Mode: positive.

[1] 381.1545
215.107 18 C14H15O2+
257.118 25 C16H17O3+
271.133 20 C17H19O3+
289.143 19 C17H21O4+
299.128 25 C18H19O4+
303.123 20 C17H19O5+
317.138 35 C18H21O5+
317.175 21
335.149 26 C18H23O6+
345.133 21 C19H21O6+
345.170 23
363.144 41 C19H23O7+
363.181 21
381.153 100 precursor
Annotation: Ion formula C19H25O8+; adduct and structure open. Estimated probability 1.00. RT 5.8 min.

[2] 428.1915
99.044 44 C5H7O2+
113.060 29 C6H9O2+
125.060 50 C7H9O2+
157.086 75 C8H13O3+
287.128 31 C17H19O4+
315.123 29 C18H19O5+
329.138 35 C19H21O5+
333.134 46 C18H21O6+
347.149 58 C19H23O6+
365.160 55 C19H25O7+
375.143 57 C20H23O7+
375.182 37
393.154 100 C20H25O8+
411.164 49
Annotation: Ion C20H30NO9+, likely [M+NH4]+ of C20H26O9; structure open. Estimated probability 0.98. RT 5.8 min.

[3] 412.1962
201.112 20 C10H17O4+
271.133 21 C17H19O3+
285.148 26 C18H21O3+
289.143 21 C17H21O4+
299.128 21 C18H19O4+
303.159 19 C18H23O4+
313.144 34 C19H21O4+
317.139 27 C18H21O5+
331.154 52 C19H23O5+
349.165 40 C19H25O6+
359.149 62 C20H23O6+
377.122 20
377.160 100 C20H25O7+
395.172 62
Annotation: Ion C20H30NO8+, likely [M+NH4]+ of C20H26O8; structure open. Estimated probability 0.96. RT 5.7 min.

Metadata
Source given for the study: environmental samples
Instrument: Q Exactive
Sample: extract: PPL solid-phase extraction, methanol eluate; material: seawater dissolved organic matter extract
Study: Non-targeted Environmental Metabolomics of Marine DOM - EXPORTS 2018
